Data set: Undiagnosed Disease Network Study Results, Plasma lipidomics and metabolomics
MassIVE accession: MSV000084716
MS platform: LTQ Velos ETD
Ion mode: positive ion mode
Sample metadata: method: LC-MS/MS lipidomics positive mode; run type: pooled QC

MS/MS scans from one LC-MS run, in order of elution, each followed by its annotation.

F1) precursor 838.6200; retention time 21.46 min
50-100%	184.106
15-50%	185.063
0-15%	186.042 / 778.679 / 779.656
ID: Not annotated.

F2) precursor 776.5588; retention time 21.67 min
50-100%	385.274 [C25H37O3+]
15-50%	184.073 [C5H15NO4P+] / 294.315 [C20H40N+] / 392.293 [C20H43NO4P+]
0-15%	91.054 [C7H7+] / 93.070 [C7H9+] / 105.070 [C8H9+] / 107.085 [C8H11+] / 119.085 [C9H11+] / 121.101 [C9H13+] / 131.086 [C10H11+] / 133.101 [C10H13+] / 145.101 [C11H13+] / 185.077
ID: Composition C45H79NO7P+; not identified further.

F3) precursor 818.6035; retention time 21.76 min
50-100%	146.982 [C2H5NaO4P+] / 635.538 / 759.531 [C43H77NaO7P+ loss of C3H9N]
15-50%	613.556 [C41H73O3+] / 636.543 / 760.535
0-15%	614.560 / 818.605 [C46H86NNaO7P+ (precursor)]
ID: Likely formula C46H86NO7P ([M+Na]+, ion C46H86NNaO7P+).

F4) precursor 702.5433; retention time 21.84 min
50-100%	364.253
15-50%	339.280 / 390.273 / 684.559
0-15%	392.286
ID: Composition C39H77NO7P+; not identified further. Class: Glycerophospholipids.

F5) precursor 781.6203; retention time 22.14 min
50-100%	598.554
15-50%	722.547 [C40H78NNaO6P+ loss of C3H9N]
0-15%	146.982 [C2H5NaO4P+]
ID: Likely formula C43H87N2O6P ([M+Na]+, ion C43H87N2NaO6P+). Class: Sphingolipids.

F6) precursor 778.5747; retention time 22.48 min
50-100%	387.290 [C25H39O3+]
15-50%	392.293 [C20H43NO4P+]
0-15%	91.054 [C7H7+] / 93.070 [C7H9+] / 95.085 [C7H11+] / 105.070 [C8H9+] / 119.085 [C9H11+] / 121.101 [C9H13+] / 131.086 [C10H11+] / 133.101 [C10H13+] / 164.009 / 184.074 [C5H15NO4P+] / 294.316 [C20H40N+] / 359.258 [C23H35O3+]
ID: Composition C45H81NO7P+; not identified further.

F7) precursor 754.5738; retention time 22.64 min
50-100%	363.290 [C23H39O3+]
15-50%	294.316 [C20H40N+] / 392.293 [C20H43NO4P+]
0-15%	93.070 [C7H9+] / 95.085 [C7H11+] / 107.085 [C8H11+] / 109.101 [C8H13+] / 121.101 [C9H13+] / 129.055 [C6H9O3+] / 135.117 [C10H15+] / 159.117 [C12H15+] / 184.074 [C5H15NO4P+] / 205.196 [C15H25+] / 271.242 [C20H31+]
ID: Composition C43H81NO7P+; not identified further.

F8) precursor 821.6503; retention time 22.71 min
50-100%	638.585
15-50%	762.577 [C43H82NNaO6P+ loss of C3H9N]
0-15%	146.982 [C2H5NaO4P+]
ID: Likely formula C46H91N2O6P ([M+Na]+, ion C46H91N2NaO6P+). Class: Sphingolipids.

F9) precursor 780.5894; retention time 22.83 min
50-100%	389.306 [C25H41O3+]
15-50%	392.293 [C20H43NO4P+]
0-15%	95.085 [C7H11+] / 121.101 [C9H13+] / 294.316 [C20H40N+]
ID: Composition C45H83NO7P+; not identified further.

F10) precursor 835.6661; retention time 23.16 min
50-100%	652.601
15-50%	653.605 / 776.594 [C44H84NNaO6P+ loss of C3H9N] / 777.598
0-15%	146.982 [C2H5NaO4P+]
ID: Likely formula C47H93N2O6P ([M+Na]+, ion C47H93N2NaO6P+).

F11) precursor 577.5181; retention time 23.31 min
50-100%	95.085 [C7H11+] / 577.519 [C37H69O4+ (precursor)]
15-50%	97.101 [C7H13+] / 109.101 [C8H13+] / 121.101 [C9H13+] / 123.117 [C9H15+] / 135.117 [C10H15+] / 239.237 [C16H31O+] / 265.253 [C18H33O+]
0-15%	107.086 [C8H11+] / 111.117 [C8H15+] / 137.133 [C10H17+] / 149.133 [C11H17+] / 247.242 [C18H31+]
ID: Composition C37H69O4+; not identified further.

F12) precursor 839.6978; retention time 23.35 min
50-100%	184.075 [C12H10NO+]
15-50%	779.745 / 780.700 [C48H95NO4P+ loss of CHNO2] / 821.818
ID: [M+H]+ of SM 44:3;O2, C49H95N2O6P (rule-based lipid annotation).

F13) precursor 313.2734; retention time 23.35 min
50-100%	313.274 [C19H37O3+ (precursor)]
15-50%	95.085 [C7H11+] / 257.248 [C16H33O2+ loss of C3H4O]
0-15%	97.101 [C7H13+] / 103.075 [C5H11O2+] / 109.101 [C8H13+] / 111.117 [C8H15+] / 117.091 [C6H13O2+ loss of C13H24O] / 123.117 [C9H15+ loss of C10H22O3] / 131.107 [C7H15O2+ loss of C12H22O] / 137.133 [C10H17+ loss of C9H20O3] / 151.148 [C11H19+ loss of C8H18O3] / 221.226 [C16H29+ loss of C3H8O3] / 239.237 [C16H31O+ loss of C3H6O2]
ID: Composition C19H37O3+; not identified further. May be an in-source fragment.

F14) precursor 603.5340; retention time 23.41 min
50-100%	95.085 [C7H11+] / 603.535 [C39H71O4+ (precursor)]
15-50%	97.101 [C7H13+] / 109.101 [C8H13+] / 121.101 [C9H13+] / 123.117 [C9H15+] / 135.117 [C10H15+] / 149.133 [C11H17+] / 247.242 [C18H31+] / 265.253 [C18H33O+]
0-15%	93.070 [C7H9+] / 107.085 [C8H11+] / 111.117 [C8H15+] / 163.148 [C12H19+]
ID: Composition C39H71O4+; not identified further. Class: Glycerolipids.

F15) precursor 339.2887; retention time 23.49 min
50-100%	339.289 [C21H39O3+ (precursor)]
15-50%	95.085 [C7H11+] / 97.101 [C7H13+] / 121.101 [C9H13+] / 135.117 [C10H15+]
0-15%	93.070 [C7H9+] / 107.085 [C8H11+] / 109.101 [C8H13+] / 111.117 [C8H15+] / 123.117 [C9H15+] / 149.132 [C11H17+ loss of C10H22O3] / 163.148 [C12H19+ loss of C9H20O3] / 247.242 [C18H31+ loss of C3H8O3] / 265.252 [C18H33O+ loss of C3H6O2]
ID: MG 18:1, C21H40O4, [M+H-H2O]+ (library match).

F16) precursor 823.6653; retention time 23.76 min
50-100%	640.601
15-50%	764.594 [C43H84NNaO6P+ loss of C3H9N]
0-15%	146.982 [C2H5NaO4P+] / 641.604 / 765.596
ID: Likely formula C46H93N2O6P ([M+Na]+, ion C46H93N2NaO6P+).

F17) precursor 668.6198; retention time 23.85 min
50-100%	283.263 [C18H35O2+] / 311.294 [C20H39O2+]
15-50%	668.612 [C41H82NO5+ (precursor)]
ID: Ion formula probably C41H82NO5+.

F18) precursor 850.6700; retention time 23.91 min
50-100%	184.073 [C5H15NO4P+]
15-50%	667.620 [C49H79+ loss of CH14NO7P]
0-15%	146.982 / 666.615 / 791.608
ID: [M+H]+ of PC O-42:5, C50H92NO7P.

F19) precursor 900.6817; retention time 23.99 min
50-100%	717.616 / 841.609 [C49H87NaO7P+ loss of C3H9N]
15-50%	146.982 [C2H5NaO4P+] / 695.635 [C47H83O3+]
0-15%	97.101 [C7H13+] / 111.117 [C8H15+] / 900.680 [C52H96NNaO7P+ (precursor)]
ID: Likely formula C52H96NO7P ([M+Na]+, ion C52H96NNaO7P+).

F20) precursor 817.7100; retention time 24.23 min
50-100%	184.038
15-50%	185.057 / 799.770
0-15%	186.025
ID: No annotation.

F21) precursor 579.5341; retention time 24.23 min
50-100%	579.534 [C37H71O4+ (precursor)]
15-50%	95.085 [C7H11+] / 97.101 [C7H13+] / 109.101 [C8H13+] / 123.117 [C9H15+]
0-15%	111.117 [C8H15+] / 125.133 [C9H17+] / 137.133 [C10H17+] / 151.148 [C11H19+] / 165.164 [C12H21+] / 221.227 [C16H29+] / 239.237 [C16H31O+] / 249.258 [C18H33+] / 267.268 [C18H35O+]
ID: Composition C37H71O4+; not identified further.

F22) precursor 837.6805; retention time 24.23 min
50-100%	654.616
15-50%	655.620 / 778.608 [C44H86NNaO6P+ loss of C3H9N]
0-15%	146.982 [C2H5NaO4P+] / 779.613
ID: Likely formula C47H95N2O6P ([M+Na]+, ion C47H95N2NaO6P+).

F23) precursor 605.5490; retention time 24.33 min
50-100%	605.550 [C39H73O4+ (precursor)]
15-50%	95.085 [C7H11+] / 97.101 [C7H13+] / 109.101 [C8H13+] / 265.253 [C18H33O+]
0-15%	111.117 [C8H15+] / 121.101 [C9H13+] / 123.117 [C9H15+] / 135.117 [C10H15+] / 137.133 [C10H17+] / 149.132 [C11H17+] / 247.242 [C18H31+] / 264.269 / 267.268 [C18H35O+]
ID: Likely formula C39H74O5 ([M+H-H2O]+, ion C39H73O4+).

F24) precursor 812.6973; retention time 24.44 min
50-100%	184.073 / 264.269 [C18H34N+]
0-15%	252.269 [C17H34N+] / 282.279 [C18H36NO+] / 632.636 [C42H82NO2+ loss of C6H12O6]
ID: hexosylceramide; HexCer 18:1;O2/24:0; C48H93NO8; [M+H]+.

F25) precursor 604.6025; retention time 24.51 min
50-100%	264.269 [C18H34N+]
15-50%	282.279 [C18H36NO+]
0-15%	236.238 [C16H30N+] / 252.269 [C17H34N+]
ID: Cer 18:1;O2/22:0, C40H79NO3, [M+H-H2O]+; ceramide by its class-specific fragments. Double-bond positions are not determined.

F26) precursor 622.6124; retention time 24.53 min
50-100%	264.268 [C18H34N+]
15-50%	282.279 [C18H36NO+] / 300.290 [C18H38NO2+] / 622.611 [C40H80NO3+ (precursor)]
0-15%	157.993 / 236.237 [C16H30N+] / 245.211 [C14H29O3+] / 252.269 [C17H34N+] / 272.244 / 340.311 / 381.973 / 580.583 / 604.595 / 605.418
ID: Cer 18:1;O2/22:0, C40H79NO3, [M+H]+; ceramide by its class-specific fragments. Double-bond positions are not determined.

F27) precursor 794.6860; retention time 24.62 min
50-100%	264.269 [C18H34N+]
0-15%	252.269 [C17H34N+] / 282.279 [C18H36NO+] / 616.640 [C42H82NO+ loss of C6H10O6] / 669.635
ID: Likely formula C48H93NO8 ([M+H-H2O]+, ion C48H92NO7+).

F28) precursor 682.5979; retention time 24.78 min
50-100%	383.316 [C23H43O4+] / 409.332 [C25H45O4+] / 577.519 [C37H69O4+ loss of C4H11NO2]
15-50%	265.253 [C18H33O+]
0-15%	95.085 [C7H11+] / 97.101 [C7H13+] / 109.101 [C8H13+] / 121.101 [C9H13+] / 135.117 [C10H15+] / 239.237 [C16H31O+] / 297.279 [C19H37O2+] / 311.295 [C20H39O2+]
ID: Likely formula C41H76O6 ([M+NH4]+, ion C41H80NO6+).

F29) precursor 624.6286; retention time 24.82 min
50-100%	606.619 [C40H80NO2+ loss of H2O]
15-50%	266.285 [C18H36N+] / 284.295 [C18H38NO+] / 340.358 [C22H46NO+]
0-15%	256.264 [C16H34NO+] / 302.306 [C18H40NO2+] / 588.609 [C40H78NO+ loss of 2 H2O]
ID: C40H81NO3, seen as [M+H]+: Cer 40:0;O2.

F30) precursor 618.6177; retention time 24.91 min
50-100%	264.269 [C18H34N+]
15-50%	282.280 [C18H36NO+]
0-15%	250.254 [C17H32N+] / 252.269 [C17H34N+] / 265.272
ID: Lipid: Cer 18:1;O2/23:0 (C41H81NO3, [M+H-H2O]+). Double-bond positions are not determined.

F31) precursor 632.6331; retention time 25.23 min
50-100%	264.269 [C18H34N+]
15-50%	278.285 [C19H36N+] / 282.279 [C18H36NO+]
0-15%	252.269 [C17H34N+] / 266.284 [C18H36N+] / 296.295 [C19H38NO+] / 632.635 [C42H82NO2+ (precursor)]
ID: [M+H-H2O]+ of Cer 42:1;O2, C42H83NO3 (rule-based lipid annotation). Sum composition; the individual chains are not resolved.

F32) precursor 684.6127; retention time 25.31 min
50-100%	411.347 [C25H47O4+] / 439.379 [C27H51O4+] / 467.409 [C29H55O4+]
15-50%	95.085 [C7H11+] / 109.101 [C8H13+] / 183.175 [C12H23O+] / 495.441 [C31H59O4+ loss of C10H23NO2] / 523.472 [C33H63O4+ loss of C8H19NO2]
0-15%	123.117 [C9H15+] / 127.112 [C8H15O+] / 155.143 [C10H19O+] / 211.206 [C14H27O+] / 239.237 [C16H31O+] / 383.316 [C23H43O4+]
ID: [M+NH4]+ of TG 38:0, C41H78O6 (rule-based lipid annotation).

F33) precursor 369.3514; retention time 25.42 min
50-100%	369.352 [C27H45+ (precursor)]
0-15%	95.085 [C7H11+] / 109.101 [C8H13+] / 135.117 [C10H15+] / 147.117 [C11H15+] / 149.132 [C11H17+] / 161.132 [C12H17+] / 175.148 [C13H19+ loss of C14H26] / 189.164 [C14H21+ loss of C13H24] / 203.180 [C15H23+ loss of C12H22] / 215.180 [C16H23+ loss of C11H22] / 243.211 [C18H27+ loss of C9H18] / 257.226 [C19H29+ loss of C8H16] / 259.242 [C19H31+ loss of C8H14]
ID: Composition C27H45+; not identified further.
